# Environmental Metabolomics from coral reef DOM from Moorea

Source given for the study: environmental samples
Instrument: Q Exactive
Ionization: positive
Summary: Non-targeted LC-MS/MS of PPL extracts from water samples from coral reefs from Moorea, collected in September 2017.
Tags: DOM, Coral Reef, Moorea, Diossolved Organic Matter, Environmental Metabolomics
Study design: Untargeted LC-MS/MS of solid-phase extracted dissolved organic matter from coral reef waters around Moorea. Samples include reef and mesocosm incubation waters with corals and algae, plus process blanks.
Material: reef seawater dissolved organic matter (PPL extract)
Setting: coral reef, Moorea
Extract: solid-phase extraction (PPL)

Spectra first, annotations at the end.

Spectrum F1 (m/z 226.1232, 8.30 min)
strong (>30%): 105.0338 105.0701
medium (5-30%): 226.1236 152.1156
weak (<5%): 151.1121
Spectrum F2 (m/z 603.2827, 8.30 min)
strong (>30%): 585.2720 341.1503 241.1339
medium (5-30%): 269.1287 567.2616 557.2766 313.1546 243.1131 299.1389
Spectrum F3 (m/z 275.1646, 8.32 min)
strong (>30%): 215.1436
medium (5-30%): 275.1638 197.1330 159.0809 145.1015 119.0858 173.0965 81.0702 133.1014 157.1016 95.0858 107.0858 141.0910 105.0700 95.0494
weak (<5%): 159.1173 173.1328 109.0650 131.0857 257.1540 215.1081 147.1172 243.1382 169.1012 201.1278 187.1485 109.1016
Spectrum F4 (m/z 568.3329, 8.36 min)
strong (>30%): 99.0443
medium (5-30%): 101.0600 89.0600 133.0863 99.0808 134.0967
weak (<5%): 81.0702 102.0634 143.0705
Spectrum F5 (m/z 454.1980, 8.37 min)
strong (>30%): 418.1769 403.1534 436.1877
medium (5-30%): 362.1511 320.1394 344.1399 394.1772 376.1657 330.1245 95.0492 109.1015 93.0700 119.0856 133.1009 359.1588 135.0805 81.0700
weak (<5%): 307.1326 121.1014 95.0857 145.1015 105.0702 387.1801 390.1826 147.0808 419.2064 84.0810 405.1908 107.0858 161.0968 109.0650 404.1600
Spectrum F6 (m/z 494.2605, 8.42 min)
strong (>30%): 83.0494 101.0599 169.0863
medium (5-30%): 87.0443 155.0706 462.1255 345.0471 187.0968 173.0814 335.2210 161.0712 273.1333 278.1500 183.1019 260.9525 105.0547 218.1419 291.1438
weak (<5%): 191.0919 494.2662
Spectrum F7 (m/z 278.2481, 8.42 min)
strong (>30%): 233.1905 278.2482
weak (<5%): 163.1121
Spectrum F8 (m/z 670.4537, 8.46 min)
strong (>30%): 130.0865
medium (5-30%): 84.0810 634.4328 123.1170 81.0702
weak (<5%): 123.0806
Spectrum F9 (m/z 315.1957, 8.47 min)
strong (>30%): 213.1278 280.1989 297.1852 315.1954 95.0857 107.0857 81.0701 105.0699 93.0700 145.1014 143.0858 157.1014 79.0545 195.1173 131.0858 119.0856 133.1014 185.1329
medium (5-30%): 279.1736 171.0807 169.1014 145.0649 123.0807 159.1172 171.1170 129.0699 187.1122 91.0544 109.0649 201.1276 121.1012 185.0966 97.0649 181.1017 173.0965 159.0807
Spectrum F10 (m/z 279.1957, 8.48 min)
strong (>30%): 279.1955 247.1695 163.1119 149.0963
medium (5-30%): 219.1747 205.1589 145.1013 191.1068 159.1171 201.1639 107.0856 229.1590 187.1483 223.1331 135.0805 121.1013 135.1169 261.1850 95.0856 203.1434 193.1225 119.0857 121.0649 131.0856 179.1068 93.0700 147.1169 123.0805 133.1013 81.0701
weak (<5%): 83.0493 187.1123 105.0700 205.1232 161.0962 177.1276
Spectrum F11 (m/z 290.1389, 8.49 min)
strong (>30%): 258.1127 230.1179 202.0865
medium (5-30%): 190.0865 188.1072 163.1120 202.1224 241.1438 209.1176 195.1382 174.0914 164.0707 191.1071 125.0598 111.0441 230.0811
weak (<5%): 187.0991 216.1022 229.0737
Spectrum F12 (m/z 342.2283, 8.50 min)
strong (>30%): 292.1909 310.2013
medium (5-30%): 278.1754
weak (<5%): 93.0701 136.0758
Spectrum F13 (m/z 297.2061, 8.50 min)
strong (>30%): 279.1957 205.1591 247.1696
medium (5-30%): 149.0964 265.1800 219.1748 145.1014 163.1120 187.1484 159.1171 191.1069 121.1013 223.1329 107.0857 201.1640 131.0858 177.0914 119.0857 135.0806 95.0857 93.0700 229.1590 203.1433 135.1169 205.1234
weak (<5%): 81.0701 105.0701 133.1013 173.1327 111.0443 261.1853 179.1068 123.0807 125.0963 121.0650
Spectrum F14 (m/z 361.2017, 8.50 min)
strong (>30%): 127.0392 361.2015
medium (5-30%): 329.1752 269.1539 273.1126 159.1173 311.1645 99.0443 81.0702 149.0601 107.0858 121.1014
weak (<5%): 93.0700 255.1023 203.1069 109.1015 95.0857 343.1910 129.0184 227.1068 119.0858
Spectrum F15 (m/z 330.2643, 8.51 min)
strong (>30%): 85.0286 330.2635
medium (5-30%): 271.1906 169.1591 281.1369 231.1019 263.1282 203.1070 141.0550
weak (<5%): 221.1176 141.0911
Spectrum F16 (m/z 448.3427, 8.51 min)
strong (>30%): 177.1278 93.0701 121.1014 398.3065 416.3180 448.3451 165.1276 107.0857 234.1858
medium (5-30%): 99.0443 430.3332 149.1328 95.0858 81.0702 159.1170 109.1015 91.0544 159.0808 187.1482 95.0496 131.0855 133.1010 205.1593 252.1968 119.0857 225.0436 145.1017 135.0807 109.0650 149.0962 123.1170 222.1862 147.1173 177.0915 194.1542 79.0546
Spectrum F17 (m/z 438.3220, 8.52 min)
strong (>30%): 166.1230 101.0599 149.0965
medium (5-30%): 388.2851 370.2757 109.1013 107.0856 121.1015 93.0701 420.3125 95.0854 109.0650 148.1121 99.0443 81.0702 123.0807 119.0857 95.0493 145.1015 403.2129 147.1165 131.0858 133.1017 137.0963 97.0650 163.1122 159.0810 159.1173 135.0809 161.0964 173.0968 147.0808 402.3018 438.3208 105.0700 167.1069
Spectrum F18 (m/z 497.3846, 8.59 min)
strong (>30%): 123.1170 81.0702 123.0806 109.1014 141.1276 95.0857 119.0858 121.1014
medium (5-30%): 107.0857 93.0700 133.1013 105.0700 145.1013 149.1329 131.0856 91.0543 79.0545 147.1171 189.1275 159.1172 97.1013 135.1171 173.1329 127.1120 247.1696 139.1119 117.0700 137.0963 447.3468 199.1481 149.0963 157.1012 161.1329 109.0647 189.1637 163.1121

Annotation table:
F1 (226.1232): Ion formula C15H16NO+; adduct and structure open.
Fragment ions: m/z 105.0338 C7H5O+ (loss of C8H11N); m/z 105.0701 C8H9+ (loss of C7H7NO); m/z 226.1236 C15H16NO+ (precursor)
F2 (603.2827): C33H39N4O7+; most likely C33H38N4O7 as [M+H]+. No structure assigned. Confidence 0.97.
Fragment ions: m/z 241.1339 C15H17N2O+; m/z 243.1131 C14H15N2O2+; m/z 269.1287 C16H17N2O2+; m/z 299.1389 C17H19N2O3+; m/z 313.1546 C18H21N2O3+; m/z 341.1503 C19H21N2O4+; m/z 557.2766 C32H37N4O5+ (loss of CH2O2); m/z 567.2616 C33H35N4O5+ (loss of 2 H2O); m/z 585.2720 C33H37N4O6+ (loss of H2O)
F3 (275.1646): Ion formula C17H23O3+; adduct and structure open. Confidence 1.00.
Fragment ions: m/z 81.0702 C6H9+ (loss of C11H14O3); m/z 95.0494 C6H7O+ (loss of C11H16O2); m/z 95.0858 C7H11+ (loss of C10H12O3); m/z 105.0700 C8H9+ (loss of C9H14O3); m/z 107.0858 C8H11+ (loss of C9H12O3); m/z 109.0650 C7H9O+ (loss of C10H14O2); m/z 109.1016 C8H13+ (loss of C9H10O3); m/z 119.0858 C9H11+ (loss of C8H12O3); m/z 131.0857 C10H11+ (loss of C7H12O3); m/z 133.1014 C10H13+ (loss of C7H10O3); m/z 141.0910 C8H13O2+ (loss of C9H10O); m/z 145.1015 C11H13+ (loss of C6H10O3); m/z 147.1172 C11H15+ (loss of C6H8O3); m/z 157.1016 C12H13+ (loss of C5H10O3); m/z 159.0809 C11H11O+ (loss of C6H12O2); m/z 159.1173 C12H15+ (loss of C5H8O3); m/z 169.1012 C13H13+ (loss of C4H10O3); m/z 173.0965 C12H13O+ (loss of C5H10O2); m/z 173.1328 C13H17+ (loss of C4H6O3); m/z 187.1485 C14H19+ (loss of C3H4O3); m/z 197.1330 C15H17+ (loss of C2H6O3); m/z 201.1278 C14H17O+ (loss of C3H6O2); m/z 215.1081 C14H15O2+ (loss of C3H8O); m/z 215.1436 C15H19O+ (loss of C2H4O2); m/z 243.1382 C16H19O2+ (loss of CH4O); m/z 257.1540 C17H21O2+ (loss of H2O); m/z 275.1638 C17H23O3+ (precursor)
F4 (568.3329): C26H50NO12+; most likely C26H46O12 as [M+NH4]+. No structure assigned. Class: Carboxylic acids and derivatives. Confidence 0.91.
Fragment ions: m/z 81.0702 C6H9+; m/z 89.0600 C4H9O2+; m/z 99.0443 C5H7O2+; m/z 99.0808 C6H11O+; m/z 101.0600 C5H9O2+; m/z 133.0863 C6H13O3+; m/z 143.0705 C7H11O3+
F5 (454.1980): C24H28N3O6+; most likely C24H27N3O6 as [M+H]+. No structure assigned.
Fragment ions: m/z 81.0700 C6H9+; m/z 84.0810 C5H10N+; m/z 93.0700 C7H9+; m/z 95.0492 C6H7O+; m/z 95.0857 C7H11+; m/z 105.0702 C8H9+; m/z 107.0858 C8H11+; m/z 109.0650 C7H9O+; m/z 109.1015 C8H13+; m/z 119.0856 C9H11+; m/z 121.1014 C9H13+; m/z 133.1009 C10H13+; m/z 135.0805 C9H11O+; m/z 145.1015 C11H13+; m/z 147.0808 C10H11O+; m/z 161.0968 C11H13O+; m/z 307.1326 C20H19O3+ (loss of C4H9N3O3); m/z 320.1394 C19H18N3O2+ (loss of C5H10O4); m/z 344.1399 C21H18N3O2+ (loss of C3H10O4); m/z 362.1511 C21H20N3O3+ (loss of C3H8O3); m/z 376.1657 C22H22N3O3+ (loss of C2H6O3); m/z 387.1801 C22H27O6+ (loss of C2HN3); m/z 390.1826 C23H24N3O3+ (loss of CH2O2 + H2O); m/z 394.1772 C22H24N3O4+ (loss of C2H4O2); m/z 403.1534 C23H21N3O4+•; m/z 418.1769 C24H24N3O4+ (loss of 2 H2O); m/z 436.1877 C24H26N3O5+ (loss of H2O)
F6 (494.2605): C22H40NO11+; most likely C22H36O11 as [M+NH4]+. No structure assigned.
Fragment ions: m/z 83.0494 C5H7O+; m/z 87.0443 C4H7O2+; m/z 101.0599 C5H9O2+; m/z 105.0547 C4H9O3+; m/z 155.0706 C8H11O3+; m/z 169.0863 C9H13O3+; m/z 173.0814 C8H13O4+; m/z 183.1019 C10H15O3+; m/z 187.0968 C9H15O4+; m/z 191.0919 C8H15O5+; m/z 273.1333 C13H21O6+; m/z 291.1438 C13H23O7+; m/z 494.2662 C22H40NO11+ (precursor)
F7 (278.2481): Ion formula C18H32NO+; adduct and structure open.
Fragment ions: m/z 163.1121 C11H15O+ (loss of C7H17N); m/z 233.1905 C16H25O+ (loss of C2H7N); m/z 278.2482 C18H32NO+ (precursor)
F8 (670.4537): Ion formula C36H64NO10+; adduct and structure open. Confidence 0.99.
Fragment ions: m/z 81.0702 C6H9+; m/z 84.0810 C5H10N+; m/z 123.0806 C8H11O+; m/z 123.1170 C9H15+; m/z 130.0865 C6H12NO2+; m/z 634.4328 C36H60NO8+ (loss of 2 H2O)
F9 (315.1957): Ion formula C20H27O3+; adduct and structure open. Confidence 1.00.
Candidates for C20H28O4 [M+H-H2O]+, with the chance of each: Prostaglandin A3, CCC=CCC(O)C=CC1C=CC(=O)C1CC=CCCCC(=O)O 6%; Delta(12)-prostaglandin J3, CCC=CCC(O)CC=C1C(=O)C=CC1CC=CCCCC(=O)O 4%; not listed 90%
Fragment ions: m/z 79.0545 C6H7+; m/z 81.0701 C6H9+; m/z 91.0544 C7H7+; m/z 93.0700 C7H9+; m/z 95.0857 C7H11+; m/z 97.0649 C6H9O+; m/z 105.0699 C8H9+; m/z 107.0857 C8H11+; m/z 109.0649 C7H9O+; m/z 119.0856 C9H11+ (loss of C11H16O3); m/z 121.1012 C9H13+ (loss of C11H14O3); m/z 123.0807 C8H11O+ (loss of C12H16O2); m/z 129.0699 C10H9+ (loss of C10H18O3); m/z 131.0858 C10H11+ (loss of C10H16O3); m/z 133.1014 C10H13+ (loss of C10H14O3); m/z 143.0858 C11H11+ (loss of C9H16O3); m/z 145.0649 C10H9O+ (loss of C10H18O2); m/z 145.1014 C11H13+ (loss of C9H14O3); m/z 157.1014 C12H13+ (loss of C8H14O3); m/z 159.0807 C11H11O+ (loss of C9H16O2); m/z 159.1172 C12H15+ (loss of C8H12O3); m/z 169.1014 C13H13+ (loss of C7H14O3); m/z 171.0807 C12H11O+ (loss of C8H16O2); m/z 171.1170 C13H15+ (loss of C7H12O3); m/z 173.0965 C12H13O+ (loss of C8H14O2); m/z 181.1017 C14H13+ (loss of C6H14O3); m/z 185.0966 C13H13O+ (loss of C7H14O2); m/z 185.1329 C14H17+ (loss of C6H10O3); m/z 187.1122 C13H15O+ (loss of C7H12O2); m/z 195.1173 C15H15+ (loss of C5H12O3); m/z 201.1276 C14H17O+ (loss of C6H10O2); m/z 213.1278 C15H17O+ (loss of C5H10O2); m/z 297.1852 C20H25O2+ (loss of H2O); m/z 315.1954 C20H27O3+ (precursor)
F10 (279.1957): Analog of Methyl jasmonate (CCC=CCC1C(=O)CCC1CC(=O)OC); mass difference +54.0470, +C4H6. Ion C17H27O3+, neutral C17H26O3. Treat the relationship as a lead only. Co-elutes with F13, which gives this ion as a fragment: possibly formed in the source.
Fragment ions: m/z 81.0701 C6H9+ (loss of C11H18O3); m/z 83.0493 C5H7O+ (loss of C12H20O2); m/z 93.0700 C7H9+ (loss of C10H18O3); m/z 95.0856 C7H11+ (loss of C10H16O3); m/z 105.0700 C8H9+ (loss of C9H18O3); m/z 107.0856 C8H11+ (loss of C9H16O3); m/z 119.0857 C9H11+ (loss of C8H16O3); m/z 121.1013 C9H13+ (loss of C8H14O3); m/z 123.0805 C8H11O+ (loss of C9H16O2); m/z 131.0856 C10H11+ (loss of C7H16O3); m/z 133.1013 C10H13+ (loss of C7H14O3); m/z 135.1169 C10H15+ (loss of C7H12O3); m/z 145.1013 C11H13+ (loss of C6H14O3); m/z 147.1169 C11H15+ (loss of C6H12O3); m/z 149.0963 C10H13O+ (loss of C7H14O2); m/z 159.1171 C12H15+ (loss of C5H12O3); m/z 163.1119 C11H15O+ (loss of C6H12O2); m/z 177.1276 C12H17O+ (loss of C5H10O2); m/z 187.1483 C14H19+ (loss of C3H8O3); m/z 191.1068 C12H15O2+ (loss of C5H12O); m/z 193.1225 C12H17O2+ (loss of C5H10O); m/z 201.1639 C15H21+ (loss of C2H6O3); m/z 203.1434 C14H19O+ (loss of C3H8O2); m/z 205.1232 C13H17O2+ (loss of C4H10O); m/z 205.1589 C14H21O+ (loss of C3H6O2); m/z 219.1747 C15H23O+ (loss of C2H4O2); m/z 223.1331 C13H19O3+ (loss of C4H8); m/z 229.1590 C16H21O+ (loss of CH6O2); m/z 247.1695 C16H23O2+ (loss of CH4O); m/z 261.1850 C17H25O2+ (loss of H2O); m/z 279.1955 C17H27O3+ (precursor)
F11 (290.1389): C16H20NO4+; most likely C16H19NO4 as [M+H]+. No structure assigned. Confidence 0.71.
Fragment ions: m/z 111.0441 C6H7O2+ (loss of C10H13NO2); m/z 125.0598 C7H9O2+ (loss of C9H11NO2); m/z 163.1120 C11H15O+ (loss of C5H5NO3); m/z 164.0707 C9H10NO2+ (loss of C7H10O2); m/z 174.0914 C11H12NO+ (loss of C5H8O3); m/z 188.1072 C12H14NO+ (loss of C4H6O3); m/z 190.0865 C11H12NO2+ (loss of C5H8O2); m/z 191.1071 C12H15O2+ (loss of C4H5NO2); m/z 202.0865 C12H12NO2+ (loss of C4H8O2); m/z 202.1224 C13H16NO+ (loss of C3H4O3); m/z 209.1176 C12H17O3+ (loss of C4H3NO); m/z 216.1022 C13H14NO2+ (loss of C3H6O2); m/z 230.0811 C13H12NO3+ (loss of C3H8O); m/z 230.1179 C14H16NO2+ (loss of C2H4O2); m/z 258.1127 C15H16NO3+ (loss of CH4O)
F12 (342.2283): C18H32NO5+; most likely C18H31NO5 as [M+H]+. No structure assigned.
Fragment ions: m/z 93.0701 C7H9+; m/z 136.0758 C8H10NO+; m/z 278.1754 C16H24NO3+ (loss of C2H8O2); m/z 292.1909 C17H26NO3+ (loss of CH6O2); m/z 310.2013 C17H28NO4+ (loss of CH4O)
F13 (297.2061): C17H29O4+; most likely C17H28O4 as [M+H]+. No structure assigned. Confidence 0.98.
Fragment ions: m/z 81.0701 C6H9+; m/z 93.0700 C7H9+; m/z 95.0857 C7H11+; m/z 105.0701 C8H9+ (loss of C9H20O4); m/z 107.0857 C8H11+ (loss of C9H18O4); m/z 111.0443 C6H7O2+ (loss of C11H22O2); m/z 119.0857 C9H11+ (loss of C8H18O4); m/z 121.0650 C8H9O+ (loss of C9H20O3); m/z 121.1013 C9H13+ (loss of C8H16O4); m/z 123.0807 C8H11O+ (loss of C9H18O3); m/z 125.0963 C8H13O+ (loss of C9H16O3); m/z 131.0858 C10H11+ (loss of C7H18O4); m/z 133.1013 C10H13+ (loss of C7H16O4); m/z 135.0806 C9H11O+ (loss of C8H18O3); m/z 135.1169 C10H15+ (loss of C7H14O4); m/z 145.1014 C11H13+ (loss of C6H16O4); m/z 149.0964 C10H13O+ (loss of C7H16O3); m/z 159.1171 C12H15+ (loss of C5H14O4); m/z 163.1120 C11H15O+ (loss of C6H14O3); m/z 179.1068 C11H15O2+ (loss of C6H14O2); m/z 187.1484 C14H19+ (loss of C3H10O4); m/z 201.1640 C15H21+ (loss of C2H8O4); m/z 203.1433 C14H19O+ (loss of C3H10O3); m/z 205.1591 C14H21O+ (loss of C3H8O3); m/z 219.1748 C15H23O+ (loss of C2H6O3); m/z 223.1329 C13H19O3+ (loss of C4H10O); m/z 229.1590 C16H21O+ (loss of CH8O3); m/z 247.1696 C16H23O2+ (loss of CH6O2); m/z 261.1853 C17H25O2+ (loss of 2 H2O); m/z 265.1800 C16H25O3+ (loss of CH4O); m/z 279.1957 C17H27O3+ (loss of H2O)
F14 (361.2017): C21H29O5+; most likely C21H28O5 as [M+H]+. No structure assigned.
Fragment ions: m/z 81.0702 C6H9+; m/z 93.0700 C7H9+; m/z 95.0857 C7H11+; m/z 99.0443 C5H7O2+; m/z 107.0858 C8H11+; m/z 109.1015 C8H13+; m/z 119.0858 C9H11+; m/z 121.1014 C9H13+; m/z 127.0392 C6H7O3+; m/z 129.0184 C5H5O4+; m/z 149.0601 C9H9O2+; m/z 159.1173 C12H15+; m/z 203.1069 C13H15O2+ (loss of C8H14O3); m/z 227.1068 C15H15O2+ (loss of C6H14O3); m/z 269.1539 C18H21O2+ (loss of C3H8O3); m/z 273.1126 C16H17O4+ (loss of C5H12O); m/z 311.1645 C20H23O3+ (loss of CH6O2); m/z 329.1752 C20H25O4+ (loss of CH4O); m/z 343.1910 C21H27O4+ (loss of H2O); m/z 361.2015 C21H29O5+ (precursor)
F15 (330.2643): acylcarnitine; CAR 11:0; C18H35NO4; [M+H]+.
Fragment ions: m/z 85.0286 C4H5O2+; m/z 141.0550 C7H9O3+ (loss of C11H27NO); m/z 141.0911 C8H13O2+ (loss of C10H23NO2); m/z 169.1591 C11H21O+ (loss of C7H15NO3); m/z 271.1906 C15H27O4+ (loss of C3H9N); m/z 330.2635 C18H36NO4+ (precursor)
F16 (448.3427): Ion formula C27H46NO4+; adduct and structure open.
Fragment ions: m/z 79.0546 C6H7+; m/z 81.0702 C6H9+; m/z 91.0544 C7H7+; m/z 93.0701 C7H9+; m/z 95.0496 C6H7O+; m/z 95.0858 C7H11+; m/z 99.0443 C5H7O2+; m/z 107.0857 C8H11+; m/z 109.0650 C7H9O+; m/z 109.1015 C8H13+; m/z 119.0857 C9H11+; m/z 121.1014 C9H13+; m/z 123.1170 C9H15+; m/z 131.0855 C10H11+; m/z 133.1010 C10H13+; m/z 135.0807 C9H11O+; m/z 145.1017 C11H13+; m/z 147.1173 C11H15+; m/z 149.0962 C10H13O+; m/z 149.1328 C11H17+; m/z 159.0808 C11H11O+; m/z 159.1170 C12H15+; m/z 165.1276 C11H17O+; m/z 177.0915 C11H13O2+; m/z 177.1278 C12H17O+; m/z 187.1482 C14H19+; m/z 194.1542 C12H20NO+; m/z 205.1593 C14H21O+; m/z 222.1862 C14H24NO+; m/z 234.1858 C15H24NO+; m/z 252.1968 C15H26NO2+ (loss of C12H20O2); m/z 398.3065 C26H40NO2+ (loss of CH6O2); m/z 416.3180 C26H42NO3+ (loss of CH4O); m/z 430.3332 C27H44NO3+ (loss of H2O); m/z 448.3451 C27H46NO4+ (precursor)
F17 (438.3220): Ion formula probably C25H44NO5+.
Fragment ions: m/z 81.0702 C6H9+; m/z 93.0701 C7H9+; m/z 95.0493 C6H7O+; m/z 95.0854 C7H11+; m/z 97.0650 C6H9O+; m/z 99.0443 C5H7O2+; m/z 101.0599 C5H9O2+; m/z 105.0700 C8H9+; m/z 107.0856 C8H11+; m/z 109.0650 C7H9O+; m/z 109.1013 C8H13+; m/z 119.0857 C9H11+; m/z 121.1015 C9H13+; m/z 123.0807 C8H11O+; m/z 131.0858 C10H11+; m/z 133.1017 C10H13+; m/z 135.0809 C9H11O+; m/z 137.0963 C9H13O+; m/z 145.1015 C11H13+; m/z 147.0808 C10H11O+; m/z 147.1165 C11H15+; m/z 148.1121 C10H14N+; m/z 149.0965 C10H13O+; m/z 159.0810 C11H11O+; m/z 159.1173 C12H15+; m/z 161.0964 C11H13O+; m/z 163.1122 C11H15O+; m/z 166.1230 C10H16NO+; m/z 167.1069 C10H15O2+; m/z 173.0968 C12H13O+; m/z 370.2757 C24H36NO2+ (loss of CH8O3); m/z 388.2851 C24H38NO3+ (loss of CH6O2); m/z 402.3018 C25H40NO3+ (loss of 2 H2O); m/z 420.3125 C25H42NO4+ (loss of H2O); m/z 438.3208 C25H44NO5+ (precursor)
F18 (497.3846): Ion formula probably C29H53O6+. Confidence 0.82.
Fragment ions: m/z 79.0545 C6H7+; m/z 81.0702 C6H9+; m/z 91.0543 C7H7+; m/z 93.0700 C7H9+; m/z 95.0857 C7H11+; m/z 97.1013 C7H13+; m/z 105.0700 C8H9+; m/z 107.0857 C8H11+; m/z 109.0647 C7H9O+; m/z 109.1014 C8H13+; m/z 117.0700 C9H9+; m/z 119.0858 C9H11+; m/z 121.1014 C9H13+; m/z 123.0806 C8H11O+; m/z 123.1170 C9H15+; m/z 127.1120 C8H15O+; m/z 131.0856 C10H11+; m/z 133.1013 C10H13+; m/z 135.1171 C10H15+; m/z 137.0963 C9H13O+; m/z 139.1119 C9H15O+; m/z 141.1276 C9H17O+; m/z 145.1013 C11H13+; m/z 147.1171 C11H15+; m/z 149.0963 C10H13O+; m/z 149.1329 C11H17+; m/z 157.1012 C12H13+; m/z 159.1172 C12H15+; m/z 161.1329 C12H17+; m/z 163.1121 C11H15O+; m/z 173.1329 C13H17+; m/z 189.1275 C13H17O+; m/z 189.1637 C14H21+; m/z 199.1481 C15H19+; m/z 247.1696 C16H23O2+; m/z 447.3468 C28H47O4+ (loss of CH6O2)
